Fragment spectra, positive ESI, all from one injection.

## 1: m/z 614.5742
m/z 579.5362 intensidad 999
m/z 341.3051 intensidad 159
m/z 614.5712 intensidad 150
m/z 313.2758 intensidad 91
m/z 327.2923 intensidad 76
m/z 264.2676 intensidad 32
Tentative composition C37H76NO5+. It comes off at 8.4 min.
Peak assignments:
  m/z 614.5712 precursor
  m/z 579.5362 C37H71O4+ loss of H2O + NH3
  m/z 341.3051 C21H41O3+

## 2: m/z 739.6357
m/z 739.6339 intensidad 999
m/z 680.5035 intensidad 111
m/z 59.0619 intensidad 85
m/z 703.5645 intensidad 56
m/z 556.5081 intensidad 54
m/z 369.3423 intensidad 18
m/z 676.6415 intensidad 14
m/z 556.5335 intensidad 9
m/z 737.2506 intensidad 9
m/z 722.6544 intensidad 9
Not annotated. It comes off at 8.5 min.

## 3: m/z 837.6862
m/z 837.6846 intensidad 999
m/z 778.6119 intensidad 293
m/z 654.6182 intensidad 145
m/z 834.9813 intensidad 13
Lipid SM 42:1;O2 (C47H95N2O6P, [M+Na]+); chains and positions are not fixed. (p = 0.94). It comes off at 8.5 min.
Peak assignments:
  m/z 837.6846 precursor
  m/z 778.6119 C44H86NNaO6P+ loss of C3H9N

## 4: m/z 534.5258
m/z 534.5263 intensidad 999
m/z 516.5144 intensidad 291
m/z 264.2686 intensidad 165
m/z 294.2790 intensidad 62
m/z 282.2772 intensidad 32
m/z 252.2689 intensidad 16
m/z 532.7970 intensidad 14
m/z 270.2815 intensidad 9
Head-group and chain ions give ceramide: Cer 18:1;O2/17:0, C35H69NO3, [M+H-H2O]+. Double-bond positions are not determined. It comes off at 8.5 min.
Peak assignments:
  m/z 534.5263 precursor
  m/z 516.5144 C35H66NO+ loss of H2O
  m/z 294.2790 C19H36NO+
  m/z 282.2772 C18H36NO+
  m/z 264.2686 C18H34N+
  m/z 252.2689 C17H34N+

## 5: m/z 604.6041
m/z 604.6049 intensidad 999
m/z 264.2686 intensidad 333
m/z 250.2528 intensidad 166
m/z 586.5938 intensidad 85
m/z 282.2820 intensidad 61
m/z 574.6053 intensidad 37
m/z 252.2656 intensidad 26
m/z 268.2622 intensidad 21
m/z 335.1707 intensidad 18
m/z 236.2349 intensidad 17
ceramide; Cer 40:1;O2; C40H79NO3; [M+H-H2O]+. Only the total of carbons and double bonds is known. It comes off at 8.5 min.
Peak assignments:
  m/z 604.6049 precursor
  m/z 586.5938 C40H76NO+ loss of H2O
  m/z 268.2622 C17H34NO+
  m/z 264.2686 C18H34N+
  m/z 250.2528 C17H32N+

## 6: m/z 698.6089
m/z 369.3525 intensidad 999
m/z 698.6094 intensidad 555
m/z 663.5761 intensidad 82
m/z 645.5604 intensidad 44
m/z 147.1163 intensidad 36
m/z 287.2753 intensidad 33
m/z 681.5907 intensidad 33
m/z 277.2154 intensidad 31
Ion C45H80NO4+, likely [M+NH4]+ of C45H76O4; structure open. Class: Steroids and steroid derivatives. (p = 0.96). It comes off at 8.8 min.
Peak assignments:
  m/z 698.6094 precursor
  m/z 663.5761 C45H75O3+ loss of H2O + NH3
  m/z 645.5604 C45H73O2+ loss of 2 H2O + NH3
  m/z 369.3525 C27H45+

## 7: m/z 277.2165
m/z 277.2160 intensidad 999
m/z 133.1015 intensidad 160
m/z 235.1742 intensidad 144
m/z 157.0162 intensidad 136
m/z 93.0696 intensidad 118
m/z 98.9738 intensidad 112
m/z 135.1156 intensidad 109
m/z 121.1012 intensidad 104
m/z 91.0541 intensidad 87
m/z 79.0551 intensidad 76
Composition C18H29O2+; not identified further. (p = 0.99). It comes off at 9.1 min.
Peak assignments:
  m/z 277.2160 precursor
  m/z 135.1156 C10H15+
  m/z 133.1015 C10H13+
  m/z 121.1012 C9H13+
  m/z 93.0696 C7H9+
  m/z 91.0541 C7H7+
  m/z 79.0551 C6H7+

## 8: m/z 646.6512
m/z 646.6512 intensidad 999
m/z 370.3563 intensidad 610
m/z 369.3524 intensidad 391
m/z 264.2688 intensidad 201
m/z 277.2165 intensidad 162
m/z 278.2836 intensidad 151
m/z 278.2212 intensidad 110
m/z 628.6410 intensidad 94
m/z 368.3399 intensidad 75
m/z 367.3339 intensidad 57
Cer 43:1;O2, C43H85NO3, [M+H-H2O]+; ceramide by its class-specific fragments. Sum composition; the individual chains are not resolved. It comes off at 9.1 min.
Peak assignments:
  m/z 646.6512 precursor
  m/z 628.6410 C43H82NO+ loss of H2O
  m/z 278.2836 C19H36N+
  m/z 277.2165 C18H29O2+
  m/z 264.2688 C18H34N+

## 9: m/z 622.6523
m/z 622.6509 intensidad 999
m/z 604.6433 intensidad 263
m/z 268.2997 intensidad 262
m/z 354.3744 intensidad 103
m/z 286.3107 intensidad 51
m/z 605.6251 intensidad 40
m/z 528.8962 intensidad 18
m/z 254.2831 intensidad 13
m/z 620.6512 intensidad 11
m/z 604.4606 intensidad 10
Ion C41H84NO2+, likely [M+H]+ of C41H83NO2; structure open. (p = 0.97). It comes off at 9.1 min.
Peak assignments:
  m/z 622.6509 precursor
  m/z 605.6251 C41H81O2+ loss of NH3
  m/z 604.6433 C41H82NO+ loss of H2O
  m/z 354.3744 C23H48NO+
  m/z 286.3107 C18H40NO+
  m/z 268.2997 C18H38N+
  m/z 254.2831 C17H36N+
Chance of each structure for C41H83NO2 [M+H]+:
  CCCCCCCCCCCCCCCCCCCCCCC(=O)NC(C)C(O)CCCCCCCCCCCCCCC (in silico) 0.19
  not listed 0.81

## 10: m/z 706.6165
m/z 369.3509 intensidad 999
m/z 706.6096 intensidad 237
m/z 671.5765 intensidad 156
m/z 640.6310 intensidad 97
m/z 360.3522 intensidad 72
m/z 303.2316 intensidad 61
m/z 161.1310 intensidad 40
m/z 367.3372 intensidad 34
Lipid CE 20:4;O (C47H76O3, [M+NH4]+); chains and positions are not fixed. (p = 0.96). It comes off at 9.2 min.
Peak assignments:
  m/z 706.6096 precursor
  m/z 671.5765 C47H75O2+ loss of H2O + NH3
  m/z 369.3509 C27H45+
  m/z 303.2316 C20H31O2+

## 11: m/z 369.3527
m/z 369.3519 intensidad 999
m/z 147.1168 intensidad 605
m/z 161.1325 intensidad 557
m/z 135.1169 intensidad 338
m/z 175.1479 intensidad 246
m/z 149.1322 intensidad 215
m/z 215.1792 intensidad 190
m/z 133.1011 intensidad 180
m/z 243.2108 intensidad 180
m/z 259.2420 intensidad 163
Composition C27H45+; not identified further. Class: Steroids and steroid derivatives. Possibly formed in the source. (p = 1.00). It comes off at 9.3 min.
Peak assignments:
  m/z 369.3519 precursor
  m/z 259.2420 C19H31+
  m/z 243.2108 C18H27+
  m/z 215.1792 C16H23+
  m/z 175.1479 C13H19+
  m/z 161.1325 C12H17+
  m/z 149.1322 C11H17+
  m/z 147.1168 C11H15+
  m/z 135.1169 C10H15+
  m/z 133.1011 C10H13+

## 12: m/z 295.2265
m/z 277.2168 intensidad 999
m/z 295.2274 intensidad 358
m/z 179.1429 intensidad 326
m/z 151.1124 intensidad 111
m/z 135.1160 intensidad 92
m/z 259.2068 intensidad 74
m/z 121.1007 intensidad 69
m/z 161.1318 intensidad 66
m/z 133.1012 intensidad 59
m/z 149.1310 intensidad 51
Ion C18H31O3+, likely [M+H]+ of C18H30O3; structure open. (p = 0.93). It comes off at 9.4 min.
Peak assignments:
  m/z 295.2274 precursor
  m/z 277.2168 C18H29O2+ loss of H2O
  m/z 259.2068 C18H27O+ loss of 2 H2O
  m/z 179.1429 C12H19O+
  m/z 161.1318 C12H17+
  m/z 151.1124 C10H15O+
  m/z 135.1160 C10H15+
  m/z 133.1012 C10H13+
  m/z 121.1007 C9H13+

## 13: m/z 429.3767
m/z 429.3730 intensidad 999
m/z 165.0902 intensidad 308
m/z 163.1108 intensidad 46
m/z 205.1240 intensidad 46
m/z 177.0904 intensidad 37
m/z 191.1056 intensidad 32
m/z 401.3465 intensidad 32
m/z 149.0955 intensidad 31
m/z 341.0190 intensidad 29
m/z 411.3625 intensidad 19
Composition C29H49O2+; not identified further. (p = 0.98). It comes off at 9.8 min.
Peak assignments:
  m/z 429.3730 precursor
  m/z 411.3625 C29H47O+ loss of H2O
  m/z 191.1056 C12H15O2+
  m/z 177.0904 C11H13O2+
  m/z 165.0902 C10H13O2+
  m/z 163.1108 C11H15O+
  m/z 149.0955 C10H13O+
Chance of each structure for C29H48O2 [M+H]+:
  Cc1c(C)c2c(c(C)c1O)CCC(C)(C=CCC(C)CCCC(C)CCCC(C)C)O2 0.26
  not listed 0.74

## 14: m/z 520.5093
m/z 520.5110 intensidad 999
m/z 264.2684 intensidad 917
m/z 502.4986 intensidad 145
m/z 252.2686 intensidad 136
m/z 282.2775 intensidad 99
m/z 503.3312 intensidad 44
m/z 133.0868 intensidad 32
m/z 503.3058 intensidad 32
Level 3: Cer 18:1;O2/16:0 | C34H67NO3 | [M+H-H2O]+. Double-bond positions are not determined. It comes off at 9.8 min.
Peak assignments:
  m/z 520.5110 precursor
  m/z 502.4986 C34H64NO+ loss of H2O
  m/z 282.2775 C18H36NO+
  m/z 264.2684 C18H34N+
  m/z 252.2686 C17H34N+

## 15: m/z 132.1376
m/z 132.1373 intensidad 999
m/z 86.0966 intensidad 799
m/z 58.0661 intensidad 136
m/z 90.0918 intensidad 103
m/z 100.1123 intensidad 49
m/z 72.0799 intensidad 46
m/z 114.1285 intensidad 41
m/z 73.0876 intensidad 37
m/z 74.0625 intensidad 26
Ion C7H18NO+, likely [M+H]+ of C7H17NO; structure open. (p = 0.91). It comes off at 9.9 min.
Peak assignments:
  m/z 132.1373 precursor
  m/z 114.1285 C7H16N+ loss of H2O
  m/z 100.1123 C6H14N+ loss of CH4O
  m/z 90.0918 C4H12NO+ loss of C3H6
  m/z 86.0966 C5H12N+ loss of C2H6O
  m/z 72.0799 C4H10N+ loss of C3H8O
  m/z 58.0661 C3H8N+ loss of C4H10O

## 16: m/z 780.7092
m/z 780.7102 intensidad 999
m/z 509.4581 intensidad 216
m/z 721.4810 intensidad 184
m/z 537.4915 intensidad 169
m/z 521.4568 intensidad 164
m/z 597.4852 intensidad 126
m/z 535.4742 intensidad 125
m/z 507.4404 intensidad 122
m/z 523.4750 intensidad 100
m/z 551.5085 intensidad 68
Lipid: TG 45:1 (C48H90O6, [M+NH4]+). It comes off at 9.9 min.
Peak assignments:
  m/z 780.7102 precursor
  m/z 537.4915 C34H65O4+
  m/z 535.4742 C34H63O4+
  m/z 523.4750 C33H63O4+
  m/z 521.4568 C33H61O4+
  m/z 509.4581 C32H61O4+
  m/z 507.4404 C32H59O4+

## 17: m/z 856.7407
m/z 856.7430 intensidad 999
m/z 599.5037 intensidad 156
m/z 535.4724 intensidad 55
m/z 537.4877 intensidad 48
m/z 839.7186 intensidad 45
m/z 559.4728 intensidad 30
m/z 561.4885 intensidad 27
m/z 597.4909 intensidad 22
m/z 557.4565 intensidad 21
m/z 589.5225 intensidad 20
Level 3: TG 51:5 | C54H94O6 | [M+NH4]+. Only the total of carbons and double bonds is known. It comes off at 10.0 min.
Peak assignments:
  m/z 856.7430 precursor
  m/z 839.7186 C54H95O6+ loss of NH3
  m/z 599.5037 C39H67O4+
  m/z 597.4909 C39H65O4+
  m/z 589.5225 C38H69O4+
  m/z 561.4885 C36H65O4+
  m/z 559.4728 C36H63O4+
  m/z 557.4565 C36H61O4+
  m/z 537.4877 C34H65O4+
  m/z 535.4724 C34H63O4+

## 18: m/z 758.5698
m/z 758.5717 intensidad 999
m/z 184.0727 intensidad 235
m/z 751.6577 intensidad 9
Ion C42H81NO8P+, likely [M+H]+ of C42H80NO8P; structure open. Class: Glycerophospholipids. (p = 0.92). It comes off at 10.0 min.
Peak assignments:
  m/z 758.5717 precursor
  m/z 184.0727 C5H15NO4P+

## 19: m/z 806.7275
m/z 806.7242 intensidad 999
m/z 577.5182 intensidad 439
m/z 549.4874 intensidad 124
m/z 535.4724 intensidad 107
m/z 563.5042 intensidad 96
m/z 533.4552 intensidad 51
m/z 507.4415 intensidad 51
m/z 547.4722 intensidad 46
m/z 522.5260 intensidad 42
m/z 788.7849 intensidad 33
[M+NH4]+ of TG 47:2, C50H92O6 (rule-based lipid annotation). Sum composition; the individual chains are not resolved. It comes off at 10.0 min.
Peak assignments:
  m/z 806.7242 precursor
  m/z 577.5182 C37H69O4+
  m/z 563.5042 C36H67O4+
  m/z 549.4874 C35H65O4+
  m/z 547.4722 C35H63O4+
  m/z 535.4724 C34H63O4+
  m/z 533.4552 C34H61O4+
  m/z 522.5260 C34H68NO2+
  m/z 507.4415 C32H59O4+

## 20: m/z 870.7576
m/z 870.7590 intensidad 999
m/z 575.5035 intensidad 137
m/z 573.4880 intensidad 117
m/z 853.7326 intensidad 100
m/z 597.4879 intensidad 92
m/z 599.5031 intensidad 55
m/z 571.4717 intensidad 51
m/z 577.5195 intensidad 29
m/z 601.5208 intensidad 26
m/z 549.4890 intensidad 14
Level 3: TG 52:5 | C55H96O6 | [M+NH4]+. It comes off at 10.0 min.
Peak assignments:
  m/z 870.7590 precursor
  m/z 853.7326 C55H97O6+ loss of NH3
  m/z 601.5208 C39H69O4+
  m/z 599.5031 C39H67O4+
  m/z 597.4879 C39H65O4+
  m/z 577.5195 C37H69O4+
  m/z 575.5035 C37H67O4+
  m/z 573.4880 C37H65O4+
  m/z 571.4717 C37H63O4+
  m/z 549.4890 C35H65O4+

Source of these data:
Organism: Ovis aries
Study design: Pregnant sheep were exposed to three doses of bisphenol A (BPA) during gestation, and plasma lipid profiles were compared with untreated controls. The aim is to test whether gestational BPA exposure alters circulating free fatty acids and causes dyslipidemia.
Treatment: gestational BPA
Material: plasma
Dose: medium
Data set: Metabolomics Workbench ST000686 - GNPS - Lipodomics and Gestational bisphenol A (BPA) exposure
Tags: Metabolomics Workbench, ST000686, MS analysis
